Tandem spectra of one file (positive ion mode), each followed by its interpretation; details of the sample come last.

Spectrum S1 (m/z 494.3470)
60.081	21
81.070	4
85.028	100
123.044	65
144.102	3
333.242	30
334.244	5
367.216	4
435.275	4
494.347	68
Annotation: Level 3: CAR 21:4;O2 | C28H47NO6 | [M+H]+. tR 5.3 min.
Peak formulas, by exact mass: m/z 60.081 C3H10N+; m/z 85.028 C4H5O2+; m/z 123.044 C7H7O2+; m/z 333.242 C21H33O3+; m/z 494.347 C28H48NO6+ precursor

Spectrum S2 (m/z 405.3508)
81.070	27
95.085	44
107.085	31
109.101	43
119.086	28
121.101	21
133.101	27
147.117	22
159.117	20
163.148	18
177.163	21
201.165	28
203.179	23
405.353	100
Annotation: The ion is C30H45+. (p = 0.98). tR 5.3 min.
Peak formulas, by exact mass: m/z 81.070 C6H9+; m/z 95.085 C7H11+; m/z 107.085 C8H11+; m/z 109.101 C8H13+; m/z 119.086 C9H11+; m/z 121.101 C9H13+; m/z 133.101 C10H13+; m/z 147.117 C11H15+; m/z 159.117 C12H15+; m/z 163.148 C12H19+; m/z 177.163 C13H21+; m/z 203.179 C15H23+; m/z 405.353 C30H45+ precursor

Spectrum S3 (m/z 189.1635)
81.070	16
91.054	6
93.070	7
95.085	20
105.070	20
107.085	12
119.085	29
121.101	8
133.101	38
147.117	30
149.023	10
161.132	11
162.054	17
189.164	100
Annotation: The ion is C14H21+. (p = 1.00). tR 5.3 min.
Peak formulas, by exact mass: m/z 81.070 C6H9+; m/z 91.054 C7H7+ (C7H14 lost); m/z 93.070 C7H9+ (C7H12 lost); m/z 95.085 C7H11+ (C7H10 lost); m/z 105.070 C8H9+ (C6H12 lost); m/z 107.085 C8H11+ (C6H10 lost); m/z 119.085 C9H11+ (C5H10 lost); m/z 121.101 C9H13+ (C5H8 lost); m/z 133.101 C10H13+ (C4H8 lost); m/z 147.117 C11H15+ (C3H6 lost); m/z 161.132 C12H17+ (C2H4 lost); m/z 189.164 C14H21+ precursor

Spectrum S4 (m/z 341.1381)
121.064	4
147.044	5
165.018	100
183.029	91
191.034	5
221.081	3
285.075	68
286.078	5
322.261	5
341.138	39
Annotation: Formula C20H20O5, ion [M+H]+. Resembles 8-Prenylnaringenin (CC(C)=CCc1c(O)cc(O)c2c1OC(c1ccc(O)cc1)CC2=O) but not peak for peak; possibly an isomer. Ambiguous: 6-Prenylnaringenin (CC(C)=CCc1c(O)cc2c(c1O)C(=O)CC(c1ccc(O)cc1)O2) fits too. Belongs to Phenylpropanoids and polyketides / Flavonoids. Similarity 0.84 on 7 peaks. tR 5.3 min.
Peak formulas, by exact mass: m/z 121.064 C8H9O+; m/z 147.044 C9H7O2+; m/z 165.018 C8H5O4+; m/z 183.029 C8H7O5+; m/z 191.034 C10H7O4+; m/z 221.081 C12H13O4+; m/z 285.075 C16H13O5+ (C4H8 lost); m/z 341.138 C20H21O5+ precursor

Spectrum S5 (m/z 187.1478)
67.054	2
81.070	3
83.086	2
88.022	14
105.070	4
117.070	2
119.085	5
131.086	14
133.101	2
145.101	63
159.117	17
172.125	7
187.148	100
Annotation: The ion is C14H19+. (p = 1.00). tR 5.4 min.
Peak formulas, by exact mass: m/z 81.070 C6H9+; m/z 105.070 C8H9+ (C6H10 lost); m/z 119.085 C9H11+ (C5H8 lost); m/z 131.086 C10H11+ (C4H8 lost); m/z 145.101 C11H13+ (C3H6 lost); m/z 159.117 C12H15+ (C2H4 lost); m/z 172.125 C13H16+•; m/z 187.148 C14H19+ precursor

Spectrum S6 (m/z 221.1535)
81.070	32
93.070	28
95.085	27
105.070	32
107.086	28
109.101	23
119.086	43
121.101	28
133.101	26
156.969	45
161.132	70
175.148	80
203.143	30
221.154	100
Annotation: The ion is C14H21O2+. (p = 1.00). tR 5.4 min.
Peak formulas, by exact mass: m/z 81.070 C6H9+; m/z 93.070 C7H9+; m/z 95.085 C7H11+; m/z 105.070 C8H9+; m/z 107.086 C8H11+; m/z 109.101 C8H13+; m/z 119.086 C9H11+; m/z 121.101 C9H13+; m/z 133.101 C10H13+ (C4H8O2 lost); m/z 161.132 C12H17+ (C2H4O2 lost); m/z 175.148 C13H19+ (CH2O2 lost); m/z 203.143 C14H19O+ (H2O lost); m/z 221.154 C14H21O2+ precursor

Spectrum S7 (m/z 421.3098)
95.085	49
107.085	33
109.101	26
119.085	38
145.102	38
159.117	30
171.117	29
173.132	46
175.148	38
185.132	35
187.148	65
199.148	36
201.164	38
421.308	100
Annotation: The ion is C29H41O2+. (p = 0.99). tR 5.4 min.
Peak formulas, by exact mass: m/z 95.085 C7H11+; m/z 107.085 C8H11+; m/z 109.101 C8H13+; m/z 119.085 C9H11+; m/z 145.102 C11H13+; m/z 159.117 C12H15+; m/z 171.117 C13H15+; m/z 173.132 C13H17+; m/z 175.148 C13H19+; m/z 185.132 C14H17+; m/z 187.148 C14H19+; m/z 199.148 C15H19+; m/z 201.164 C15H21+; m/z 421.308 C29H41O2+ precursor

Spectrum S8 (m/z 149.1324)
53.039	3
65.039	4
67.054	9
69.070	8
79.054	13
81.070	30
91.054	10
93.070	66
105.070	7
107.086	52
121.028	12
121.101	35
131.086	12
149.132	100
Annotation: The ion is C11H17+. Possibly formed in the source. (p = 1.00). tR 5.4 min.
Peak formulas, by exact mass: m/z 53.039 C4H5+ (C7H12 lost); m/z 65.039 C5H5+ (C6H12 lost); m/z 67.054 C5H7+ (C6H10 lost); m/z 69.070 C5H9+ (C6H8 lost); m/z 79.054 C6H7+ (C5H10 lost); m/z 81.070 C6H9+ (C5H8 lost); m/z 91.054 C7H7+ (C4H10 lost); m/z 93.070 C7H9+ (C4H8 lost); m/z 105.070 C8H9+ (C3H8 lost); m/z 107.086 C8H11+ (C3H6 lost); m/z 121.101 C9H13+ (C2H4 lost); m/z 149.132 C11H17+ precursor

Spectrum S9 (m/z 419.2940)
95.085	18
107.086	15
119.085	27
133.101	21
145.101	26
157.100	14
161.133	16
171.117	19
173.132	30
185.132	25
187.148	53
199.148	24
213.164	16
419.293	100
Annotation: The ion is C29H39O2+. (p = 0.91). tR 5.4 min.
Peak formulas, by exact mass: m/z 95.085 C7H11+; m/z 107.086 C8H11+; m/z 119.085 C9H11+; m/z 133.101 C10H13+; m/z 145.101 C11H13+; m/z 157.100 C12H13+; m/z 161.133 C12H17+; m/z 171.117 C13H15+; m/z 173.132 C13H17+; m/z 185.132 C14H17+; m/z 187.148 C14H19+; m/z 199.148 C15H19+; m/z 213.164 C16H21+; m/z 419.293 C29H39O2+ precursor

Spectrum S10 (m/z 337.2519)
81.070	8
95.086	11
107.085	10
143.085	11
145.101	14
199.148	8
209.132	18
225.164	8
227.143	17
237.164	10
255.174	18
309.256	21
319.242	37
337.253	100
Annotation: The ion is C24H33O+. (p = 0.90). tR 5.4 min.
Peak formulas, by exact mass: m/z 81.070 C6H9+; m/z 95.086 C7H11+; m/z 107.085 C8H11+; m/z 143.085 C11H11+; m/z 145.101 C11H13+; m/z 199.148 C15H19+; m/z 209.132 C16H17+; m/z 225.164 C17H21+; m/z 227.143 C16H19O+; m/z 237.164 C18H21+; m/z 255.174 C18H23O+ (C6H10 lost); m/z 309.256 C23H33+ (CO lost); m/z 319.242 C24H31+ (H2O lost); m/z 337.253 C24H33O+ precursor

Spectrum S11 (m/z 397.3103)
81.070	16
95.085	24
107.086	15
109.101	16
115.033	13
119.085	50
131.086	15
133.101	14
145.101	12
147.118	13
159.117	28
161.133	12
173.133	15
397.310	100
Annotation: The ion is C27H41O2+. (p = 1.00). tR 5.5 min.
Peak formulas, by exact mass: m/z 81.070 C6H9+; m/z 95.085 C7H11+; m/z 107.086 C8H11+; m/z 109.101 C8H13+; m/z 119.085 C9H11+; m/z 131.086 C10H11+; m/z 133.101 C10H13+; m/z 145.101 C11H13+; m/z 147.118 C11H15+; m/z 159.117 C12H15+; m/z 161.133 C12H17+; m/z 173.133 C13H17+; m/z 397.310 C27H41O2+ precursor

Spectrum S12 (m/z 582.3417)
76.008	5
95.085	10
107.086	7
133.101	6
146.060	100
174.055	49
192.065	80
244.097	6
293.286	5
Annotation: The ion is C34H48NO7+. Class: Steroids and steroid derivatives. (p = 0.98). tR 5.5 min.
Peak formulas, by exact mass: m/z 95.085 C7H11+; m/z 107.086 C8H11+; m/z 133.101 C10H13+; m/z 146.060 C9H8NO+; m/z 174.055 C10H8NO2+; m/z 192.065 C10H10NO3+; m/z 244.097 C14H14NO3+

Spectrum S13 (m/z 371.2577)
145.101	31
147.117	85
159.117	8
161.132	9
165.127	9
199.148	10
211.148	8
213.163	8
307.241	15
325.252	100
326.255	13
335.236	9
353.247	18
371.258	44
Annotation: The ion is C24H35O3+. Class: Steroids and steroid derivatives. (p = 1.00). tR 5.5 min.
Peak formulas, by exact mass: m/z 145.101 C11H13+; m/z 147.117 C11H15+; m/z 159.117 C12H15+; m/z 161.132 C12H17+; m/z 165.127 C11H17O+; m/z 199.148 C15H19+; m/z 211.148 C16H19+; m/z 213.163 C16H21+; m/z 307.241 C23H31+ (CH2O2 + H2O lost); m/z 325.252 C23H33O+ (CH2O2 lost); m/z 335.236 C24H31O+ (2 H2O lost); m/z 353.247 C24H33O2+ (H2O lost); m/z 371.258 C24H35O3+ precursor

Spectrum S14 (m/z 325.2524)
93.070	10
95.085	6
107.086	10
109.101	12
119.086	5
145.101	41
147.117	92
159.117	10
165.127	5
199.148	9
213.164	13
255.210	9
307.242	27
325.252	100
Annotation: The ion is C23H33O+. (p = 0.99). tR 5.5 min.
Peak formulas, by exact mass: m/z 93.070 C7H9+; m/z 95.085 C7H11+; m/z 107.086 C8H11+; m/z 109.101 C8H13+; m/z 119.086 C9H11+; m/z 145.101 C11H13+; m/z 147.117 C11H15+; m/z 159.117 C12H15+; m/z 165.127 C11H17O+; m/z 199.148 C15H19+; m/z 213.164 C16H21+; m/z 255.210 C19H27+ (C4H6O lost); m/z 307.242 C23H31+ (H2O lost); m/z 325.252 C23H33O+ precursor

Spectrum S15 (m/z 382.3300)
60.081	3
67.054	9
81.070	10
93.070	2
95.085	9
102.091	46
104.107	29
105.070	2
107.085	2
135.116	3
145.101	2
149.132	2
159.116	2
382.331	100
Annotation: The ion is C23H44NO3+. (p = 1.00). tR 5.5 min.
Peak formulas, by exact mass: m/z 60.081 C3H10N+; m/z 67.054 C5H7+; m/z 81.070 C6H9+; m/z 95.085 C7H11+; m/z 102.091 C5H12NO+; m/z 104.107 C5H14NO+; m/z 105.070 C8H9+; m/z 107.085 C8H11+; m/z 135.116 C10H15+; m/z 159.116 C12H15+; m/z 382.331 C23H44NO3+ precursor

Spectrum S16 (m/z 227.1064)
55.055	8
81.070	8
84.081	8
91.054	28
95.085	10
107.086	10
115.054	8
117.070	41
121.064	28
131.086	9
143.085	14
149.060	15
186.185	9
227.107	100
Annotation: The ion is best explained as C15H15O2+. tR 5.5 min.
Peak formulas, by exact mass: m/z 55.055 C4H7+; m/z 81.070 C6H9+; m/z 91.054 C7H7+; m/z 95.085 C7H11+; m/z 107.086 C8H11+; m/z 115.054 C9H7+; m/z 117.070 C9H9+; m/z 121.064 C8H9O+; m/z 131.086 C10H11+ (C5H4O2 lost); m/z 143.085 C11H11+ (C4H4O2 lost); m/z 149.060 C9H9O2+ (C6H6 lost); m/z 227.107 C15H15O2+ precursor

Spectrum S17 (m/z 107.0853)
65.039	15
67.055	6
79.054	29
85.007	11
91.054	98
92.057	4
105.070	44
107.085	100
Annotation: The ion is C8H11+. (p = 1.00). tR 5.6 min.
Peak formulas, by exact mass: m/z 65.039 C5H5+ (C3H6 lost); m/z 67.055 C5H7+ (C3H4 lost); m/z 79.054 C6H7+ (C2H4 lost); m/z 91.054 C7H7+ (CH4 lost); m/z 107.085 C8H11+ precursor

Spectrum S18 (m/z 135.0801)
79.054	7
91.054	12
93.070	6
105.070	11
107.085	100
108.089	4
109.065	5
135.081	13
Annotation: Likely formula C9H10O ([M+H]+, ion C9H11O+). Class: Benzene and substituted derivatives. (p = 0.88). tR 5.6 min.
Peak formulas, by exact mass: m/z 79.054 C6H7+ (C3H4O lost); m/z 91.054 C7H7+ (C2H4O lost); m/z 93.070 C7H9+ (C2H2O lost); m/z 105.070 C8H9+ (CH2O lost); m/z 107.085 C8H11+ (CO lost); m/z 109.065 C7H9O+ (C2H2 lost); m/z 135.081 C9H11O+ precursor
Structure candidates for C9H10O [M+H]+, most likely first: 3,4-Dimethylbenzaldehyde, Cc1ccc(C=O)cc1C (0.15); 2,4-Dimethylbenzaldehyde, Cc1ccc(C=O)c(C)c1 (0.07); 3,5-Dimethylbenzaldehyde, Cc1cc(C)cc(C=O)c1 (0.04); something else (0.74)

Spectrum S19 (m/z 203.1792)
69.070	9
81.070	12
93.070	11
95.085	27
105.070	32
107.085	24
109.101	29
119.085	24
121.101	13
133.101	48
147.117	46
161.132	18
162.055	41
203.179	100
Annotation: The ion is C15H23+. (p = 1.00). tR 5.6 min.
Peak formulas, by exact mass: m/z 69.070 C5H9+; m/z 81.070 C6H9+; m/z 93.070 C7H9+; m/z 95.085 C7H11+; m/z 105.070 C8H9+ (C7H14 lost); m/z 107.085 C8H11+ (C7H12 lost); m/z 109.101 C8H13+ (C7H10 lost); m/z 119.085 C9H11+ (C6H12 lost); m/z 121.101 C9H13+ (C6H10 lost); m/z 133.101 C10H13+ (C5H10 lost); m/z 147.117 C11H15+ (C4H8 lost); m/z 161.132 C12H17+ (C3H6 lost); m/z 203.179 C15H23+ precursor

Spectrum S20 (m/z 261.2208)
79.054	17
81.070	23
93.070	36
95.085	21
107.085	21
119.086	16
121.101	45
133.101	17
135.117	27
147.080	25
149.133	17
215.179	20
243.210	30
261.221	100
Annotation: The ion is C18H29O+. (p = 1.00). tR 5.6 min.
Peak formulas, by exact mass: m/z 79.054 C6H7+; m/z 81.070 C6H9+; m/z 93.070 C7H9+; m/z 95.085 C7H11+; m/z 107.085 C8H11+; m/z 119.086 C9H11+; m/z 121.101 C9H13+; m/z 133.101 C10H13+; m/z 135.117 C10H15+; m/z 147.080 C10H11O+; m/z 149.133 C11H17+; m/z 215.179 C16H23+ (C2H6O lost); m/z 243.210 C18H27+ (H2O lost); m/z 261.221 C18H29O+ precursor

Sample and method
Species: Mus musculus
Mass spectrometer: Q Exactive
Preparation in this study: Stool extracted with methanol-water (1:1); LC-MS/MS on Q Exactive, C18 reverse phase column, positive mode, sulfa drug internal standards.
Latitude and longitude as deposited: 42.06 N, 87.67 W
Sleep: sleep deprivation
Treatment: BBS (control)
Material: stool
Time: surgery
Method: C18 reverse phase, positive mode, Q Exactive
Strain: C57BL/6N
Extract: methanol-water (1:1)
Study: ONR Primary - Stool
Tags: sleep, GNPS, ONR, Stool, Metabolomics
Accession: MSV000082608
